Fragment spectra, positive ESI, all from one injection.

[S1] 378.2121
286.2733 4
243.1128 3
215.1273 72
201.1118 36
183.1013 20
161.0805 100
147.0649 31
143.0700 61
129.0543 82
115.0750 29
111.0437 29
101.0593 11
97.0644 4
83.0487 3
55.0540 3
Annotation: C17H32NO8+; most likely C17H28O8 as [M+NH4]+. No structure assigned. Class: Carboxylic acids and derivatives. RT 12.8 min.
Chance of each structure for C17H28O8 [M+NH4]+: COC(=O)CCCCC(=O)OCCCCOC(=O)CCCCC(=O)O (in silico), p=0.07; O=C(O)CCCCCC(=O)OCCCCOC(=O)CCCCC(=O)O (in silico), p=0.04; not listed, p=0.89
Peaks: 215.1273 = C11H19O4+; 201.1118 = C10H17O4+; 183.1013 = C10H15O3+; 161.0805 = C7H13O4+; 147.0649 = C6H11O4+; 143.0700 = C7H11O3+; 129.0543 = C6H9O3+; 115.0750 = C6H11O2+; 111.0437 = C6H7O2+; 101.0593 = C5H9O2+; 97.0644 = C6H9O+

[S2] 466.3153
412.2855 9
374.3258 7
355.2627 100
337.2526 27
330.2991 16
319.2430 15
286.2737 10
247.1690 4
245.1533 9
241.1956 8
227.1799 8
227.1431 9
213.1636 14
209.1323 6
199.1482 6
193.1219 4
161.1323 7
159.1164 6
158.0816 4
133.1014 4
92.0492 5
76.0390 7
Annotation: C26H43NO6, [M+H]+: CC(CCC(=O)O)C1CCC2C3C(O)CC4CC(NCC(=O)O)CCC4(C)C3CC(O)C12C or an isomer (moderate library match). RT 13.0 min.
Peaks: 355.2627 = C24H35O2+; 337.2526 = C24H33O+; 247.1690 = C16H23O2+; 245.1533 = C16H21O2+; 241.1956 = C18H25+; 227.1799 = C17H23+; 227.1431 = C16H19O+; 213.1636 = C16H21+; 209.1323 = C16H17+; 199.1482 = C15H19+; 161.1323 = C12H17+; 159.1164 = C12H15+; 133.1014 = C10H13+; 76.0390 = C2H6NO2+

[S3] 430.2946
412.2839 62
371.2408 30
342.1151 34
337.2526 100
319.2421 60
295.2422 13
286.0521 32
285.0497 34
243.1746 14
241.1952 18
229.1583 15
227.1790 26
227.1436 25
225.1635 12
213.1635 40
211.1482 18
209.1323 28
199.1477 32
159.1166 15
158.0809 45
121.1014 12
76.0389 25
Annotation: The ion is C26H40NO4+. RT 13.2 min.
Peaks: 412.2839 = C26H38NO3+ (H2O lost); 337.2526 = C24H33O+ (C2H7NO3 lost); 319.2421 = C24H31+; 295.2422 = C22H31+; 243.1746 = C17H23O+; 241.1952 = C18H25+; 229.1583 = C16H21O+; 227.1790 = C17H23+; 225.1635 = C17H21+; 213.1635 = C16H21+; 211.1482 = C16H19+; 209.1323 = C16H17+; 199.1477 = C15H19+; 159.1166 = C12H15+; 158.0809 = C7H12NO3+; 121.1014 = C9H13+; 76.0389 = C2H6NO2+

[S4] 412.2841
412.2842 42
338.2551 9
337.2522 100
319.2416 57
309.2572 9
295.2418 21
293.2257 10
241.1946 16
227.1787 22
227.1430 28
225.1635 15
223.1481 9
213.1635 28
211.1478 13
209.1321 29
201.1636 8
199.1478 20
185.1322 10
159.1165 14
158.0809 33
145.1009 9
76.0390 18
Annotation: The ion is C26H38NO3+. Class: Steroids and steroid derivatives. RT 13.0 min.
Peaks: 412.2842 = C26H38NO3+ (precursor); 337.2522 = C24H33O+ (C2H5NO2 lost); 319.2416 = C24H31+ (C2H7NO3 lost); 309.2572 = C23H33+; 295.2418 = C22H31+; 293.2257 = C22H29+; 241.1946 = C18H25+; 227.1787 = C17H23+; 227.1430 = C16H19O+; 225.1635 = C17H21+; 223.1481 = C17H19+; 213.1635 = C16H21+; 211.1478 = C16H19+; 209.1321 = C16H17+; 201.1636 = C15H21+; 199.1478 = C15H19+; 185.1322 = C14H17+; 159.1165 = C12H15+; 158.0809 = C7H12NO3+; 145.1009 = C11H13+; 76.0390 = C2H6NO2+

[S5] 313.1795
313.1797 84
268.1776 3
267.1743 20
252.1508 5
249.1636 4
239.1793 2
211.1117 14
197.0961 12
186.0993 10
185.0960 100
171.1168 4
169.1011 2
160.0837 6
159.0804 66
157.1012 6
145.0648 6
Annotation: The ion is C20H25O3+. RT 13.0 min.
Peaks: 313.1797 = C20H25O3+ (precursor); 267.1743 = C19H23O+ (CH2O2 lost); 211.1117 = C15H15O+; 197.0961 = C14H13O+; 185.0960 = C13H13O+; 171.1168 = C13H15+; 159.0804 = C11H11O+; 157.1012 = C12H13+; 145.0648 = C10H9O+

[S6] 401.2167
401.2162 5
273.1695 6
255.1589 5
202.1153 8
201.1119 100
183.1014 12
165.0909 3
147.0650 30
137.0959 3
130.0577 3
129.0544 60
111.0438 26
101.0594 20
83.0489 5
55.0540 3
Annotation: The ion is C20H33O8+. Class: Carboxylic acids and derivatives. RT 12.6 min.
Peaks: 401.2162 = C20H33O8+ (precursor); 273.1695 = C14H25O5+; 255.1589 = C14H23O4+; 201.1119 = C10H17O4+; 183.1014 = C10H15O3+; 147.0650 = C6H11O4+; 129.0544 = C6H9O3+; 111.0438 = C6H7O2+; 101.0594 = C5H9O2+; 83.0489 = C5H7O+

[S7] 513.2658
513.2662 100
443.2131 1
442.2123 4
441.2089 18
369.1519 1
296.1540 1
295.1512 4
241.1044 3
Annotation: C24H42NaO10+; most likely C24H42O10 as [M+Na]+. No structure assigned. RT 13.3 min.
Chance of each structure for C24H42O10 [M+Na]+: O=C(CCCCC(=O)OCCCCOC(=O)CCCCC(=O)OCCCCO)OCCCCO, p=0.14; not listed, p=0.86
Peaks: 513.2662 = C24H42NaO10+ (precursor); 441.2089 = C20H34NaO9+ (C4H8O lost); 369.1519 = C16H26NaO8+; 295.1512 = C14H24NaO5+; 241.1044 = C10H18NaO5+

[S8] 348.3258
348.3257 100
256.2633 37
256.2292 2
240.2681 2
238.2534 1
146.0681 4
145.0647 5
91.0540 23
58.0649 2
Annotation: The ion is C23H42NO+. Class: Benzene and substituted derivatives. RT 12.7 min.
Peaks: 348.3257 = C23H42NO+ (precursor); 256.2633 = C16H34NO+ (C7H8 lost); 240.2681 = C16H34N+; 91.0540 = C7H7+; 58.0649 = C3H8N+

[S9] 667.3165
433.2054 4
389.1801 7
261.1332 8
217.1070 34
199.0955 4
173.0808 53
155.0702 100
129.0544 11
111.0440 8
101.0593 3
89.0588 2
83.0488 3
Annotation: C30H51O16+; most likely C30H50O16 as [M+H]+. No structure assigned. Class: Carboxylic acids and derivatives. RT 12.3 min.
Peaks: 433.2054 = C20H33O10+; 389.1801 = C18H29O9+; 261.1332 = C12H21O6+; 217.1070 = C10H17O5+; 173.0808 = C8H13O4+; 155.0702 = C8H11O3+; 129.0544 = C6H9O3+; 111.0440 = C6H7O2+

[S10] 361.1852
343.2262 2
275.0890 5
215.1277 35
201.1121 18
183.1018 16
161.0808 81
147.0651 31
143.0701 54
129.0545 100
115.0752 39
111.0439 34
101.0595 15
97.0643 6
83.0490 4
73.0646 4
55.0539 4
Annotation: The ion is C17H29O8+. RT 12.8 min.
Peaks: 215.1277 = C11H19O4+; 201.1121 = C10H17O4+; 183.1018 = C10H15O3+; 161.0808 = C7H13O4+; 147.0651 = C6H11O4+; 143.0701 = C7H11O3+; 129.0545 = C6H9O3+; 115.0752 = C6H11O2+; 111.0439 = C6H7O2+; 101.0595 = C5H9O2+; 97.0643 = C6H9O+; 55.0539 = C4H7+

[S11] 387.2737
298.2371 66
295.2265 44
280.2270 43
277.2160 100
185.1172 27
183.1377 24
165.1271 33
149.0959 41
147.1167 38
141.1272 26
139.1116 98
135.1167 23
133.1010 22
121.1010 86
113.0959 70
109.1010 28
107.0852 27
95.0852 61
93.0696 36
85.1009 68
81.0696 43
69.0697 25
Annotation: The ion is C21H39O6+. RT 12.5 min.
Peaks: 295.2265 = C18H31O3+ (C3H8O3 lost); 277.2160 = C18H29O2+; 185.1172 = C10H17O3+; 183.1377 = C11H19O2+; 165.1271 = C11H17O+; 149.0959 = C10H13O+; 147.1167 = C11H15+; 141.1272 = C9H17O+; 139.1116 = C9H15O+; 135.1167 = C10H15+; 133.1010 = C10H13+; 121.1010 = C9H13+; 113.0959 = C7H13O+; 109.1010 = C8H13+; 107.0852 = C8H11+; 95.0852 = C7H11+; 93.0696 = C7H9+; 85.1009 = C6H13+; 81.0696 = C6H9+; 69.0697 = C5H9+

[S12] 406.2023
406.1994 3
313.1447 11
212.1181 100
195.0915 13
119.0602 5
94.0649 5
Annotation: The ion is C26H24N5+. RT 12.5 min.
Peaks: 406.1994 = C26H24N5+ (precursor); 313.1447 = C20H17N4+ (C6H7N lost); 212.1181 = C13H14N3+; 195.0915 = C13H11N2+; 119.0602 = C7H7N2+; 94.0649 = C6H8N+

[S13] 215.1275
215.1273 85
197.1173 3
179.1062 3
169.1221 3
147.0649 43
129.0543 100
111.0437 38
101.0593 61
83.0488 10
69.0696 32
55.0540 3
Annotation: The ion is C11H19O4+. RT 13.1 min.
Peaks: 215.1273 = C11H19O4+ (precursor); 147.0649 = C6H11O4+ (C5H8 lost); 129.0543 = C6H9O3+ (C5H10O lost); 111.0437 = C6H7O2+; 101.0593 = C5H9O2+; 83.0488 = C5H7O+; 69.0696 = C5H9+

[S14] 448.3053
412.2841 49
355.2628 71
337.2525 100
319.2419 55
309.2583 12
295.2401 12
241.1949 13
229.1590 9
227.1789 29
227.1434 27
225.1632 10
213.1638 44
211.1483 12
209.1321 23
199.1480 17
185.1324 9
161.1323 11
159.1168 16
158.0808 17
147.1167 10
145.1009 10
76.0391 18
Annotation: Level 2: glycocholic acid | C26H43NO6 | [M+H-H2O]+ | CC(CCC(=O)NCC(=O)O)C1CCC2C3C(O)CC4CC(O)CCC4(C)C3CC(O)C12C. Compound class: Lipids and lipid-like molecules > Steroids and steroid derivatives. RT 12.9 min.
Peaks: 412.2841 = C26H38NO3+ (2 H2O lost); 355.2628 = C24H35O2+ (C2H7NO3 lost); 337.2525 = C24H33O+; 319.2419 = C24H31+; 241.1949 = C18H25+; 229.1590 = C16H21O+; 227.1789 = C17H23+; 227.1434 = C16H19O+; 225.1632 = C17H21+; 213.1638 = C16H21+; 211.1483 = C16H19+; 209.1321 = C16H17+; 199.1480 = C15H19+; 185.1324 = C14H17+; 161.1323 = C12H17+; 159.1168 = C12H15+; 158.0808 = C7H12NO3+ (*C(C)CCC(=O)NCC(=O)O); 147.1167 = C11H15+; 145.1009 = C11H13+; 76.0391 = C2H6NO2+

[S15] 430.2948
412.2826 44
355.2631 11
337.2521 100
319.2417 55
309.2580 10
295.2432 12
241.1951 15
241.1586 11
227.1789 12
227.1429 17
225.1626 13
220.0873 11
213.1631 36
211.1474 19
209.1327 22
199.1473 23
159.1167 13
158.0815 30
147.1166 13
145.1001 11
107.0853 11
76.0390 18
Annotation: [M+H-2H2O]+ of C26H43NO6: glycocholic acid, CC(CCC(=O)NCC(=O)O)C1CCC2C3C(O)CC4CC(O)CCC4(C)C3CC(O)C12C, or an isomer much like it. Class: Steroids and steroid derivatives. RT 12.9 min.
Chance of each structure for C26H43NO6 [M+H-2H2O]+: glycocholic acid, CC(CCC(=O)NCC(=O)O)C1CCC2C3C(O)CC4CC(O)CCC4(C)C3CC(O)C12C, p=0.42; not listed, p=0.58
Peaks: 355.2631 = C24H35O2+ (C2H5NO2 lost); 337.2521 = C24H33O+ (C2H7NO3 lost); 319.2417 = C24H31+; 309.2580 = C23H33+; 241.1951 = C18H25+; 241.1586 = C17H21O+; 227.1789 = C17H23+; 227.1429 = C16H19O+; 225.1626 = C17H21+; 220.0873 = C16H12O+•; 213.1631 = C16H21+; 211.1474 = C16H19+; 209.1327 = C16H17+; 199.1473 = C15H19+; 159.1167 = C12H15+; 158.0815 = C7H12NO3+; 147.1166 = C11H15+; 145.1001 = C11H13+; 107.0853 = C8H11+; 76.0390 = C2H6NO2+

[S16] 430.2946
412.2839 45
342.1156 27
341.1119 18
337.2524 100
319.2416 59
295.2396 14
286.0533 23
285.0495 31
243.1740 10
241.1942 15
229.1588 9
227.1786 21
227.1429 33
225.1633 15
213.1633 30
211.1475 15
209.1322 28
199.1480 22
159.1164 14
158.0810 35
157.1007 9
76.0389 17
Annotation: The ion is C26H40NO4+. Class: Steroids and steroid derivatives. RT 13.2 min.
Peaks: 412.2839 = C26H38NO3+ (H2O lost); 337.2524 = C24H33O+ (C2H7NO3 lost); 319.2416 = C24H31+; 243.1740 = C17H23O+; 241.1942 = C18H25+; 229.1588 = C16H21O+; 227.1786 = C17H23+; 227.1429 = C16H19O+; 225.1633 = C17H21+; 213.1633 = C16H21+; 211.1475 = C16H19+; 209.1322 = C16H17+; 199.1480 = C15H19+; 159.1164 = C12H15+; 158.0810 = C7H12NO3+; 157.1007 = C12H13+; 76.0389 = C2H6NO2+

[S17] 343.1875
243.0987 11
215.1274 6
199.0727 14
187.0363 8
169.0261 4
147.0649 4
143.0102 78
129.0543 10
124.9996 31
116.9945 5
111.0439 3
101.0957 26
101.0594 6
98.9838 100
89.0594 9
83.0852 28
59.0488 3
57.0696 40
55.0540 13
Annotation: C14H32O7P+; most likely C14H31O7P as [M+H]+. No structure assigned. Class: Organic phosphoric acids and derivatives. RT 13.2 min.
Chance of each structure for C14H31O7P [M+H]+: bis(2-butoxyethyl) 2-hydroxyethyl phosphate, CCCCOCCOP(=O)(OCCO)OCCOCCCC, p=0.30; CCCCOCCOCCOP(=O)(O)OCCOCCCC (in silico), p=0.11; not listed, p=0.59
Peaks: 243.0987 = C8H20O6P+; 215.1274 = C11H19O4+; 199.0727 = C6H16O5P+; 187.0363 = C4H12O6P+; 143.0102 = C2H8O5P+; 129.0543 = C6H9O3+; 124.9996 = C2H6O4P+; 101.0957 = C6H13O+; 101.0594 = C5H9O2+; 98.9838 = H4O4P+; 89.0594 = C4H9O2+; 83.0852 = C6H11+; 57.0696 = C4H9+; 55.0540 = C4H7+

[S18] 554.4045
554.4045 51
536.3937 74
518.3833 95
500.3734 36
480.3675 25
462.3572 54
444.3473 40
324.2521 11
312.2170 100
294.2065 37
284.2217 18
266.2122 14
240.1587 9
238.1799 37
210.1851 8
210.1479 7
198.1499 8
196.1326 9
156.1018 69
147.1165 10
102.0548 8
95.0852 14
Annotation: The ion is C31H56NO7+. RT 12.5 min.
Peaks: 554.4045 = C31H56NO7+ (precursor); 536.3937 = C31H54NO6+ (H2O lost); 518.3833 = C31H52NO5+ (2 H2O lost); 500.3734 = C31H50NO4+ (3 H2O lost); 480.3675 = C28H50NO5+ (C3H6O2 lost); 462.3572 = C28H48NO4+ (C3H8O3 lost); 444.3473 = C28H46NO3+; 324.2521 = C19H34NO3+; 312.2170 = C17H30NO4+; 294.2065 = C17H28NO3+; 284.2217 = C16H30NO3+; 240.1587 = C13H22NO3+; 238.1799 = C14H24NO2+; 210.1851 = C13H24NO+; 210.1479 = C12H20NO2+; 196.1326 = C11H18NO2+; 156.1018 = C8H14NO2+; 147.1165 = C11H15+; 102.0548 = C4H8NO2+; 95.0852 = C7H11+

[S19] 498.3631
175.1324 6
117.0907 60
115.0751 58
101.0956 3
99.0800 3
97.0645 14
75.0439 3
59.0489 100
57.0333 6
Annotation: C24H52NO9+; most likely C24H48O9 as [M+NH4]+. No structure assigned. Class: Organooxygen compounds. RT 13.3 min.
Peaks: 175.1324 = C9H19O3+; 117.0907 = C6H13O2+; 115.0751 = C6H11O2+; 97.0645 = C6H9O+; 59.0489 = C3H7O+; 57.0333 = C3H5O+

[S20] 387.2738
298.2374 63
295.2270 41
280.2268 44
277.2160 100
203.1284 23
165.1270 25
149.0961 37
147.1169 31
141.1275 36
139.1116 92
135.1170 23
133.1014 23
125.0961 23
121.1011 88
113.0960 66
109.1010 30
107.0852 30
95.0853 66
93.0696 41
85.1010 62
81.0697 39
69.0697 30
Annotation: The ion is C21H39O6+. RT 12.5 min.
Peaks: 295.2270 = C18H31O3+ (C3H8O3 lost); 277.2160 = C18H29O2+; 203.1284 = C10H19O4+; 165.1270 = C11H17O+; 149.0961 = C10H13O+; 147.1169 = C11H15+; 141.1275 = C9H17O+; 139.1116 = C9H15O+; 135.1170 = C10H15+; 133.1014 = C10H13+; 125.0961 = C8H13O+; 121.1011 = C9H13+; 113.0960 = C7H13O+; 109.1010 = C8H13+; 107.0852 = C8H11+; 95.0853 = C7H11+; 93.0696 = C7H9+; 85.1010 = C6H13+; 81.0697 = C6H9+; 69.0697 = C5H9+

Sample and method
Source given for the study: environmental samples
Mass spectrometer: Q Exactive
Preparation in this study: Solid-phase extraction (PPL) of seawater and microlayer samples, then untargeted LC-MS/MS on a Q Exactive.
Extract: solid-phase extraction (PPL)
Material: sea surface microlayer
Setting: seaspray mesocosm
Data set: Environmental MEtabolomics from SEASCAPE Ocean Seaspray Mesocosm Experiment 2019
